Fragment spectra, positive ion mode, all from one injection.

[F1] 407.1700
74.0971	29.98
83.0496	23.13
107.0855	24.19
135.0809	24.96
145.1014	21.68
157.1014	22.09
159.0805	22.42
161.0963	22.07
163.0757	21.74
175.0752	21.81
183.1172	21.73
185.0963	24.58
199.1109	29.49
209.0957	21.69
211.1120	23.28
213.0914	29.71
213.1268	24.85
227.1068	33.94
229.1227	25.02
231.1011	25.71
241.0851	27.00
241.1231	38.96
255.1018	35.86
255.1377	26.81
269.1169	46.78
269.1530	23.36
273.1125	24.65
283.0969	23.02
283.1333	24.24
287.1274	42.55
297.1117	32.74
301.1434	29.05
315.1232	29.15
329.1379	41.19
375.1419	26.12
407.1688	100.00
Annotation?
Likely formula C21H26O8 ([M+H]+, ion C21H27O8+). RT 423 s.
Peak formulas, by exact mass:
  83.0496: C5H7O+
  107.0855: C8H11+
  135.0809: C9H11O+
  145.1014: C11H13+
  157.1014: C12H13+
  159.0805: C11H11O+
  161.0963: C11H13O+
  163.0757: C10H11O2+
  175.0752: C11H11O2+
  183.1172: C14H15+
  185.0963: C13H13O+
  209.0957: C15H13O+
  211.1120: C15H15O+
  213.0914: C14H13O2+
  213.1268: C15H17O+
  227.1068: C15H15O2+
  229.1227: C15H17O2+
  231.1011: C14H15O3+
  241.1231: C16H17O2+
  255.1018: C16H15O3+
  255.1377: C17H19O2+
  269.1169: C17H17O3+
  273.1125: C16H17O4+
  283.1333: C18H19O3+
  287.1274: C17H19O4+
  297.1117: C18H17O4+
  301.1434: C18H21O4+
  315.1232: C18H19O5+
  329.1379: C19H21O5+
  407.1688: precursor

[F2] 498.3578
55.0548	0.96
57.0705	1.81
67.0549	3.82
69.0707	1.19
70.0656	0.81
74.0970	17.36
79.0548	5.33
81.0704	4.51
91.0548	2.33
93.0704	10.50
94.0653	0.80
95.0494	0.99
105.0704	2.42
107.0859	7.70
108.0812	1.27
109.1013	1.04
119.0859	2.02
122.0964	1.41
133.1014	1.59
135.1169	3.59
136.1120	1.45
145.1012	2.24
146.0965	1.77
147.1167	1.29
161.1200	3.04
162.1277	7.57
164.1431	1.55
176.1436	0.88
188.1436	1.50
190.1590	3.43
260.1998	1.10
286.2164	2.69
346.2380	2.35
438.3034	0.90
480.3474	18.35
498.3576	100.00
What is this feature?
Composition C31H48NO4+; not identified further. RT 391 s.
Peak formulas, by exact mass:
  55.0548: C4H7+
  57.0705: C4H9+
  67.0549: C5H7+
  69.0707: C5H9+
  70.0656: C4H8N+
  74.0970: C4H12N+
  79.0548: C6H7+
  81.0704: C6H9+
  91.0548: C7H7+
  93.0704: C7H9+
  94.0653: C6H8N+
  95.0494: C6H7O+
  105.0704: C8H9+
  107.0859: C8H11+
  108.0812: C7H10N+
  109.1013: C8H13+
  119.0859: C9H11+
  122.0964: C8H12N+
  133.1014: C10H13+
  135.1169: C10H15+
  136.1120: C9H14N+
  145.1012: C11H13+
  146.0965: C10H12N+
  147.1167: C11H15+
  161.1200: C11H15N+•
  162.1277: C11H16N+
  164.1431: C11H18N+
  176.1436: C12H18N+
  188.1436: C13H18N+
  190.1590: C13H20N+
  286.2164: C19H28NO+
  346.2380: C21H32NO3+
  480.3474: C31H46NO3+
  498.3576: precursor

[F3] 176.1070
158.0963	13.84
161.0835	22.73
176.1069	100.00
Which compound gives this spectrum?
Likely formula C11H13NO ([M+H]+, ion C11H14NO+). RT 395 s.
Ranked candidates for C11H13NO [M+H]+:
  P-Dimethylaminocinnamaldehyde, CN(C)c1ccc(C=CC=O)cc1, p=18%
  2-ethyl-3-methylindol-3-ol, CCC1=Nc2ccccc2C1(C)O, p=5%
  none of these, p=77%
Peak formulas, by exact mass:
  158.0963: C11H12N+
  161.0835: C10H11NO+•
  176.1069: precursor

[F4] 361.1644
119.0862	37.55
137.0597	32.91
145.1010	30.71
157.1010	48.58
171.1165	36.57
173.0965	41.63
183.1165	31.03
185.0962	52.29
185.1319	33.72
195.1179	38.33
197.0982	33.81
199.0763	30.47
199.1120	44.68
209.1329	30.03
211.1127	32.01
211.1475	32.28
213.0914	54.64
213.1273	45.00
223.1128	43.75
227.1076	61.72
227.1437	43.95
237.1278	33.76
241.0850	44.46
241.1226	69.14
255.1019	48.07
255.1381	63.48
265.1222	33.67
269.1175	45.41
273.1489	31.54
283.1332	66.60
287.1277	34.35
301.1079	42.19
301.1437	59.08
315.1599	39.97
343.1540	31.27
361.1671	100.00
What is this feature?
Likely formula C20H24O6 ([M+H]+, ion C20H25O6+). RT 400 s.
Peak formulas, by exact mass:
  119.0862: C9H11+
  137.0597: C8H9O2+
  145.1010: C11H13+
  157.1010: C12H13+
  171.1165: C13H15+
  173.0965: C12H13O+
  183.1165: C14H15+
  185.0962: C13H13O+
  185.1319: C14H17+
  195.1179: C15H15+
  199.0763: C13H11O2+
  199.1120: C14H15O+
  209.1329: C16H17+
  211.1127: C15H15O+
  211.1475: C16H19+
  213.0914: C14H13O2+
  213.1273: C15H17O+
  223.1128: C16H15O+
  227.1076: C15H15O2+
  227.1437: C16H19O+
  237.1278: C17H17O+
  241.1226: C16H17O2+
  255.1019: C16H15O3+
  255.1381: C17H19O2+
  265.1222: C18H17O2+
  269.1175: C17H17O3+
  273.1489: C17H21O3+
  283.1332: C18H19O3+
  287.1277: C17H19O4+
  301.1079: C17H17O5+
  301.1437: C18H21O4+
  315.1599: C19H23O4+
  343.1540: C20H23O5+
  361.1671: precursor

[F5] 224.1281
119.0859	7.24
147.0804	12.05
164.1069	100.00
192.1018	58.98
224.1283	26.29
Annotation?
Composition C12H18NO3+; not identified further. RT 383 s.
Peak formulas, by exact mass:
  119.0859: C9H11+
  147.0804: C10H11O+
  164.1069: C10H14NO+
  192.1018: C11H14NO2+
  224.1283: precursor

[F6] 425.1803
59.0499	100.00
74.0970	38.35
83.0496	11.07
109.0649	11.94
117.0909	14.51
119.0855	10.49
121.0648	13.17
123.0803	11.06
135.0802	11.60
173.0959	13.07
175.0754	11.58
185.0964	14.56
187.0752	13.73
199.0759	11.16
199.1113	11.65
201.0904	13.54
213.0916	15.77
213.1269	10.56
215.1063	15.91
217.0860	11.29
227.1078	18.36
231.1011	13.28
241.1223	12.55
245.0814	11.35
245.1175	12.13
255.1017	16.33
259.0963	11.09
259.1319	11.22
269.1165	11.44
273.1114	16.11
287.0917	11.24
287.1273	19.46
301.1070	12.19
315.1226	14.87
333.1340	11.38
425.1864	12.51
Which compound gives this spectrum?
Likely formula C21H28O9 ([M+H]+, ion C21H29O9+). RT 375 s.
Peak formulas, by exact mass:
  59.0499: C3H7O+
  83.0496: C5H7O+
  109.0649: C7H9O+
  117.0909: C6H13O2+
  119.0855: C9H11+
  121.0648: C8H9O+
  123.0803: C8H11O+
  135.0802: C9H11O+
  173.0959: C12H13O+
  175.0754: C11H11O2+
  185.0964: C13H13O+
  187.0752: C12H11O2+
  199.0759: C13H11O2+
  199.1113: C14H15O+
  201.0904: C13H13O2+
  213.0916: C14H13O2+
  213.1269: C15H17O+
  215.1063: C14H15O2+
  217.0860: C13H13O3+
  227.1078: C15H15O2+
  231.1011: C14H15O3+
  241.1223: C16H17O2+
  245.0814: C14H13O4+
  245.1175: C15H17O3+
  259.0963: C15H15O4+
  287.1273: C17H19O4+
  315.1226: C18H19O5+
  333.1340: C18H21O6+
  425.1864: precursor

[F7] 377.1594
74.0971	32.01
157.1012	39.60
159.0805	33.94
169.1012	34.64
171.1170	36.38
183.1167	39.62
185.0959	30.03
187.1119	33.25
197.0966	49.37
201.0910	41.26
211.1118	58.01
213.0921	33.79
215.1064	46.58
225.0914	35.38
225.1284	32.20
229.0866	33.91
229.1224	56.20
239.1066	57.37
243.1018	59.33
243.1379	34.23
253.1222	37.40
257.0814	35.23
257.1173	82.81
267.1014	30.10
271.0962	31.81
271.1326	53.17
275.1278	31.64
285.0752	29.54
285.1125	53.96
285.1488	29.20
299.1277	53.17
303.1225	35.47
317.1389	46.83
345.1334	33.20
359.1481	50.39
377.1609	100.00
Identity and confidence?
Likely formula C20H24O7 ([M+H]+, ion C20H25O7+). RT 373 s.
Peak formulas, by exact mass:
  157.1012: C12H13+
  159.0805: C11H11O+
  169.1012: C13H13+
  171.1170: C13H15+
  183.1167: C14H15+
  185.0959: C13H13O+
  187.1119: C13H15O+
  197.0966: C14H13O+
  201.0910: C13H13O2+
  211.1118: C15H15O+
  213.0921: C14H13O2+
  215.1064: C14H15O2+
  225.0914: C15H13O2+
  225.1284: C16H17O+
  229.0866: C14H13O3+
  229.1224: C15H17O2+
  239.1066: C16H15O2+
  243.1018: C15H15O3+
  243.1379: C16H19O2+
  253.1222: C17H17O2+
  257.0814: C15H13O4+
  257.1173: C16H17O3+
  267.1014: C17H15O3+
  271.0962: C16H15O4+
  271.1326: C17H19O3+
  275.1278: C16H19O4+
  285.1125: C17H17O4+
  285.1488: C18H21O3+
  299.1277: C18H19O4+
  303.1225: C17H19O5+
  317.1389: C18H21O5+
  345.1334: C19H21O6+
  377.1609: precursor

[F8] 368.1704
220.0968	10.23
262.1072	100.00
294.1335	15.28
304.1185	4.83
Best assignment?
Composition C18H26NO7+; not identified further. RT 377 s.
Peak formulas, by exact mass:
  220.0968: C12H14NO3+
  262.1072: C14H16NO4+
  294.1335: C15H20NO5+
  304.1185: C16H18NO5+

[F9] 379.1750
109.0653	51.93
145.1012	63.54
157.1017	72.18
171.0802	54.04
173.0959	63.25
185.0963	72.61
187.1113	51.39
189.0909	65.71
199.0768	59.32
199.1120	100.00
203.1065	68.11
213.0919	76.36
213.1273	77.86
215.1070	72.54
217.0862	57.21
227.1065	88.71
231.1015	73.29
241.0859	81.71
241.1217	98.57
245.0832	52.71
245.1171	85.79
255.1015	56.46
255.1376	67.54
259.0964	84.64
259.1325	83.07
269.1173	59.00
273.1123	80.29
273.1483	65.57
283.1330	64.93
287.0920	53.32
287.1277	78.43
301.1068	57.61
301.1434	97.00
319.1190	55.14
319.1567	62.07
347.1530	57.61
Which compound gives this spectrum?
Likely formula C20H26O7 ([M+H]+, ion C20H27O7+). RT 378 s.
Peak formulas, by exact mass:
  109.0653: C7H9O+
  145.1012: C11H13+
  157.1017: C12H13+
  171.0802: C12H11O+
  173.0959: C12H13O+
  185.0963: C13H13O+
  187.1113: C13H15O+
  189.0909: C12H13O2+
  199.1120: C14H15O+
  203.1065: C13H15O2+
  213.0919: C14H13O2+
  213.1273: C15H17O+
  215.1070: C14H15O2+
  217.0862: C13H13O3+
  227.1065: C15H15O2+
  231.1015: C14H15O3+
  245.1171: C15H17O3+
  255.1376: C17H19O2+
  259.0964: C15H15O4+
  259.1325: C16H19O3+
  269.1173: C17H17O3+
  273.1123: C16H17O4+
  273.1483: C17H21O3+
  283.1330: C18H19O3+
  287.1277: C17H19O4+
  301.1068: C17H17O5+
  301.1434: C18H21O4+
  319.1190: C17H19O6+

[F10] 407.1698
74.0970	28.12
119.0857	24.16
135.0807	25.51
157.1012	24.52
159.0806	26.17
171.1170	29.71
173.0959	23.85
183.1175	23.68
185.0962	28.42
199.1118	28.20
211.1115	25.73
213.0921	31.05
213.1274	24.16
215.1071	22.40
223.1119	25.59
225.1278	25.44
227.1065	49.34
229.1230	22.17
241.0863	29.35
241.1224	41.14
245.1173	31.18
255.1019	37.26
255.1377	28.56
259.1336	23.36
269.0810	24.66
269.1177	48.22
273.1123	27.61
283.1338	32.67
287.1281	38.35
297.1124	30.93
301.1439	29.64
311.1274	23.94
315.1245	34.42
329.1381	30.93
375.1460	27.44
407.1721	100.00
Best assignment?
Likely formula C21H26O8 ([M+H]+, ion C21H27O8+). RT 399 s.
Peak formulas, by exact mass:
  119.0857: C9H11+
  135.0807: C9H11O+
  157.1012: C12H13+
  159.0806: C11H11O+
  171.1170: C13H15+
  173.0959: C12H13O+
  183.1175: C14H15+
  185.0962: C13H13O+
  199.1118: C14H15O+
  211.1115: C15H15O+
  213.0921: C14H13O2+
  213.1274: C15H17O+
  215.1071: C14H15O2+
  223.1119: C16H15O+
  225.1278: C16H17O+
  227.1065: C15H15O2+
  229.1230: C15H17O2+
  241.0863: C15H13O3+
  241.1224: C16H17O2+
  245.1173: C15H17O3+
  255.1019: C16H15O3+
  255.1377: C17H19O2+
  259.1336: C16H19O3+
  269.1177: C17H17O3+
  273.1123: C16H17O4+
  283.1338: C18H19O3+
  287.1281: C17H19O4+
  297.1124: C18H17O4+
  301.1439: C18H21O4+
  311.1274: C19H19O4+
  329.1381: C19H21O5+
  407.1721: precursor

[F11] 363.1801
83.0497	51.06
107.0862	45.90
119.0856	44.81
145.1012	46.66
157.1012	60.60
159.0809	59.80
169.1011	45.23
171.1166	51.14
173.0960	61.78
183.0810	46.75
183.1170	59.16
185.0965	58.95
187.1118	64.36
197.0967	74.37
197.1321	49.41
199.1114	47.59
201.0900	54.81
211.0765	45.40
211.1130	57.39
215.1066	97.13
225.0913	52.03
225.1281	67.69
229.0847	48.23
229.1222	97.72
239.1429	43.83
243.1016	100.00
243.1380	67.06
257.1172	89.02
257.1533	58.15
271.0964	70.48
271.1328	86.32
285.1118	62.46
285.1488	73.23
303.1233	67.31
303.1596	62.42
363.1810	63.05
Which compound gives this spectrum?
Likely formula C20H26O6 ([M+H]+, ion C20H27O6+). RT 410 s.
Peak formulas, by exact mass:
  83.0497: C5H7O+
  107.0862: C8H11+
  119.0856: C9H11+
  145.1012: C11H13+
  157.1012: C12H13+
  159.0809: C11H11O+
  169.1011: C13H13+
  171.1166: C13H15+
  173.0960: C12H13O+
  183.0810: C13H11O+
  183.1170: C14H15+
  185.0965: C13H13O+
  187.1118: C13H15O+
  197.0967: C14H13O+
  197.1321: C15H17+
  199.1114: C14H15O+
  211.1130: C15H15O+
  215.1066: C14H15O2+
  225.1281: C16H17O+
  229.1222: C15H17O2+
  239.1429: C17H19O+
  243.1016: C15H15O3+
  243.1380: C16H19O2+
  257.1172: C16H17O3+
  257.1533: C17H21O2+
  271.1328: C17H19O3+
  285.1118: C17H17O4+
  285.1488: C18H21O3+
  303.1233: C17H19O5+
  303.1596: C18H23O4+
  363.1810: precursor

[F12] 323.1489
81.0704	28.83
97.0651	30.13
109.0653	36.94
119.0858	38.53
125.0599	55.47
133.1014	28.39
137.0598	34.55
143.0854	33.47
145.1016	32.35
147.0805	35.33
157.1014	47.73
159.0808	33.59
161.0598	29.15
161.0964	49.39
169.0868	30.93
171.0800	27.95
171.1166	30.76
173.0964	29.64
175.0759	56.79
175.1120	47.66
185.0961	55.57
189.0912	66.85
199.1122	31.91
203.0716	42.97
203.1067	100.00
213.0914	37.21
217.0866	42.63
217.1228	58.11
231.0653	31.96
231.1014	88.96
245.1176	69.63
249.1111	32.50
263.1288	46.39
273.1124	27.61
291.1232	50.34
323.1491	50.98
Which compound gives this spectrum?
Likely formula C17H22O6 ([M+H]+, ion C17H23O6+). RT 410 s.
Peak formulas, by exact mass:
  81.0704: C6H9+
  97.0651: C6H9O+
  109.0653: C7H9O+
  119.0858: C9H11+
  125.0599: C7H9O2+
  133.1014: C10H13+
  137.0598: C8H9O2+
  143.0854: C11H11+
  145.1016: C11H13+
  147.0805: C10H11O+
  157.1014: C12H13+
  159.0808: C11H11O+
  161.0598: C10H9O2+
  161.0964: C11H13O+
  169.0868: C9H13O3+
  171.0800: C12H11O+
  171.1166: C13H15+
  173.0964: C12H13O+
  175.0759: C11H11O2+
  175.1120: C12H15O+
  185.0961: C13H13O+
  189.0912: C12H13O2+
  199.1122: C14H15O+
  203.0716: C12H11O3+
  203.1067: C13H15O2+
  213.0914: C14H13O2+
  217.0866: C13H13O3+
  217.1228: C14H17O2+
  231.1014: C14H15O3+
  245.1176: C15H17O3+
  263.1288: C15H19O4+
  273.1124: C16H17O4+
  291.1232: C16H19O5+
  323.1491: precursor

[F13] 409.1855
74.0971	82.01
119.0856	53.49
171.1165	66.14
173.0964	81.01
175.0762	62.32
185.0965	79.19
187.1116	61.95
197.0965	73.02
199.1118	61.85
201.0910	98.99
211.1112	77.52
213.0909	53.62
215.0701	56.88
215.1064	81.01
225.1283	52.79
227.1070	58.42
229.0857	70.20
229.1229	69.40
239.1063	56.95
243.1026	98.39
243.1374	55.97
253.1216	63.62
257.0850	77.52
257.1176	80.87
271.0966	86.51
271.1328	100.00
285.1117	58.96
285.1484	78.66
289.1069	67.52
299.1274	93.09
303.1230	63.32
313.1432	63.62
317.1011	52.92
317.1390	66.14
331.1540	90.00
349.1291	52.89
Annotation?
Likely formula C21H28O8 ([M+H]+, ion C21H29O8+). RT 397 s.
Peak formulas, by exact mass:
  119.0856: C9H11+
  171.1165: C13H15+
  173.0964: C12H13O+
  175.0762: C11H11O2+
  185.0965: C13H13O+
  187.1116: C13H15O+
  197.0965: C14H13O+
  199.1118: C14H15O+
  201.0910: C13H13O2+
  211.1112: C15H15O+
  213.0909: C14H13O2+
  215.0701: C13H11O3+
  215.1064: C14H15O2+
  225.1283: C16H17O+
  227.1070: C15H15O2+
  229.0857: C14H13O3+
  229.1229: C15H17O2+
  243.1026: C15H15O3+
  243.1374: C16H19O2+
  257.1176: C16H17O3+
  271.1328: C17H19O3+
  285.1484: C18H21O3+
  289.1069: C16H17O5+
  299.1274: C18H19O4+
  303.1230: C17H19O5+
  313.1432: C19H21O4+
  317.1390: C18H21O5+
  331.1540: C19H23O5+
  349.1291: C18H21O7+

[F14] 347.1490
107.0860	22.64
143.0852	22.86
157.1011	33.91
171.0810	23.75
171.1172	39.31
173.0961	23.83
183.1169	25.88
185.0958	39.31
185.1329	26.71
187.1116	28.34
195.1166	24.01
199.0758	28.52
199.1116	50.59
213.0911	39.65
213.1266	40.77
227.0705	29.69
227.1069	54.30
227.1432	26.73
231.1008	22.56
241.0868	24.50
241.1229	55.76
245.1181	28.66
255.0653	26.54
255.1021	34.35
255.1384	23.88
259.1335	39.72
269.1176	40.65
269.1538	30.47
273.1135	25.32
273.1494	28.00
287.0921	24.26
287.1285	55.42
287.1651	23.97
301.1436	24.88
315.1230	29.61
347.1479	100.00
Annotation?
Composition C19H23O6+; not identified further. RT 419 s.
Peak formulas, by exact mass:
  107.0860: C8H11+
  143.0852: C11H11+
  157.1011: C12H13+
  171.0810: C12H11O+
  171.1172: C13H15+
  173.0961: C12H13O+
  183.1169: C14H15+
  185.0958: C13H13O+
  185.1329: C14H17+
  187.1116: C13H15O+
  195.1166: C15H15+
  199.0758: C13H11O2+
  199.1116: C14H15O+
  213.0911: C14H13O2+
  227.0705: C14H11O3+
  227.1069: C15H15O2+
  227.1432: C16H19O+
  241.0868: C15H13O3+
  241.1229: C16H17O2+
  245.1181: C15H17O3+
  255.1021: C16H15O3+
  255.1384: C17H19O2+
  259.1335: C16H19O3+
  269.1176: C17H17O3+
  269.1538: C18H21O2+
  273.1135: C16H17O4+
  273.1494: C17H21O3+
  287.0921: C16H15O5+
  287.1285: C17H19O4+
  301.1436: C18H21O4+
  315.1230: C18H19O5+
  347.1479: precursor

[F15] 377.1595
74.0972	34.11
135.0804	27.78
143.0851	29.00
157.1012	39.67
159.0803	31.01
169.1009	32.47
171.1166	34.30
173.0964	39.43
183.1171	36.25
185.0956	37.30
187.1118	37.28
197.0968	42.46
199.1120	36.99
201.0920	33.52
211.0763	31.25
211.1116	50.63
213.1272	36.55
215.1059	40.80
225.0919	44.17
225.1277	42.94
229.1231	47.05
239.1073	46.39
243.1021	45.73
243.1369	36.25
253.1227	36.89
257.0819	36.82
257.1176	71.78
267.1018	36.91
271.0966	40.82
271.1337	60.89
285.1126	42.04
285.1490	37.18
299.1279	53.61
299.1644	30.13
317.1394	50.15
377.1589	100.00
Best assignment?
Likely formula C20H24O7 ([M+H]+, ion C20H25O7+). RT 399 s.
Peak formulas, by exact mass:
  135.0804: C9H11O+
  143.0851: C11H11+
  157.1012: C12H13+
  159.0803: C11H11O+
  169.1009: C13H13+
  171.1166: C13H15+
  173.0964: C12H13O+
  183.1171: C14H15+
  185.0956: C13H13O+
  187.1118: C13H15O+
  197.0968: C14H13O+
  199.1120: C14H15O+
  201.0920: C13H13O2+
  211.0763: C14H11O2+
  211.1116: C15H15O+
  213.1272: C15H17O+
  225.0919: C15H13O2+
  225.1277: C16H17O+
  229.1231: C15H17O2+
  239.1073: C16H15O2+
  243.1021: C15H15O3+
  253.1227: C17H17O2+
  257.0819: C15H13O4+
  257.1176: C16H17O3+
  267.1018: C17H15O3+
  271.0966: C16H15O4+
  271.1337: C17H19O3+
  285.1126: C17H17O4+
  285.1490: C18H21O3+
  299.1279: C18H19O4+
  299.1644: C19H23O3+
  317.1394: C18H21O5+
  377.1589: precursor

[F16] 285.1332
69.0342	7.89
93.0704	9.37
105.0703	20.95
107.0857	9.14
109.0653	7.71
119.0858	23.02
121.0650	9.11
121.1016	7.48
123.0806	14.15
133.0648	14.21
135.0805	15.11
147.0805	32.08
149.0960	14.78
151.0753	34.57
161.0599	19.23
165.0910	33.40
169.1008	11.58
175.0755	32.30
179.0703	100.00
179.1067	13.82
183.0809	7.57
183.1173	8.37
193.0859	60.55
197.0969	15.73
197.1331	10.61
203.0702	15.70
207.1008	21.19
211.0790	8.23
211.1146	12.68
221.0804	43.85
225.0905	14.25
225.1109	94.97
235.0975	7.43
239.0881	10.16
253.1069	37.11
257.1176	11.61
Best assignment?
Likely formula C14H20O6 ([M+H]+, ion C14H21O6+). RT 387 s.
Peak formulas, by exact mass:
  69.0342: C4H5O+
  93.0704: C7H9+
  105.0703: C8H9+
  107.0857: C8H11+
  109.0653: C7H9O+
  119.0858: C9H11+
  121.0650: C8H9O+
  121.1016: C9H13+
  123.0806: C8H11O+
  133.0648: C9H9O+
  135.0805: C9H11O+
  147.0805: C10H11O+
  149.0960: C10H13O+
  151.0753: C9H11O2+
  165.0910: C10H13O2+
  169.1008: C13H13+
  175.0755: C11H11O2+
  179.0703: C10H11O3+
  179.1067: C11H15O2+
  183.0809: C13H11O+
  193.0859: C11H13O3+
  203.0702: C12H11O3+
  221.0804: C12H13O4+
  235.0975: C13H15O4+
  253.1069: C13H17O5+

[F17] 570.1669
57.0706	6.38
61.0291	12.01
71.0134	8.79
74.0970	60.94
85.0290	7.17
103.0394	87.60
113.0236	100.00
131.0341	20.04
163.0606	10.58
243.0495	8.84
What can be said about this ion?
Composition C21H32NO17+; not identified further. Class: Carboxylic acids and derivatives. RT 377 s.
Peak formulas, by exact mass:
  57.0706: C4H9+
  61.0291: C2H5O2+
  71.0134: C3H3O2+
  85.0290: C4H5O2+
  103.0394: C4H7O3+
  113.0236: C5H5O3+
  131.0341: C5H7O4+
  163.0606: C6H11O5+
  243.0495: C10H11O7+

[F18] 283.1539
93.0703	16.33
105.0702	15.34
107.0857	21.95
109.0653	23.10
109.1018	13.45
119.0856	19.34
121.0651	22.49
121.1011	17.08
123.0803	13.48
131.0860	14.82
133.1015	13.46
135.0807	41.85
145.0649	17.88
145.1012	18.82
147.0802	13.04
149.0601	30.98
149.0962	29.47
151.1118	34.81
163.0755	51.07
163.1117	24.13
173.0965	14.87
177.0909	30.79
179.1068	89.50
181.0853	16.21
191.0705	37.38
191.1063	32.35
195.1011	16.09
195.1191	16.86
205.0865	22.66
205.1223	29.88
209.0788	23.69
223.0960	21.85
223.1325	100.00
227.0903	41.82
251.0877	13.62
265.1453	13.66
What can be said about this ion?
Likely formula C15H22O5 ([M+H]+, ion C15H23O5+). RT 405 s.
Peak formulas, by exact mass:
  93.0703: C7H9+
  105.0702: C8H9+
  107.0857: C8H11+
  109.0653: C7H9O+
  109.1018: C8H13+
  119.0856: C9H11+
  121.0651: C8H9O+
  121.1011: C9H13+
  123.0803: C8H11O+
  131.0860: C10H11+
  133.1015: C10H13+
  135.0807: C9H11O+
  145.0649: C10H9O+
  145.1012: C11H13+
  147.0802: C10H11O+
  149.0601: C9H9O2+
  149.0962: C10H13O+
  151.1118: C10H15O+
  163.0755: C10H11O2+
  163.1117: C11H15O+
  173.0965: C12H13O+
  177.0909: C11H13O2+
  179.1068: C11H15O2+
  181.0853: C10H13O3+
  191.1063: C12H15O2+
  195.1011: C11H15O3+
  205.0865: C12H13O3+
  205.1223: C13H17O2+
  223.0960: C12H15O4+
  223.1325: C13H19O3+

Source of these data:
Source given for the study: environmental samples
Mass spectrometer: Q Exactive HF
Preparation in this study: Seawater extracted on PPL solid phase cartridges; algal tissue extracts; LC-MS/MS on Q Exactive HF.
Water position: Mid_water
Extract: PPL solid phase extraction
Setting: kelp forest site 1
Material: seawater dissolved organic matter
Title: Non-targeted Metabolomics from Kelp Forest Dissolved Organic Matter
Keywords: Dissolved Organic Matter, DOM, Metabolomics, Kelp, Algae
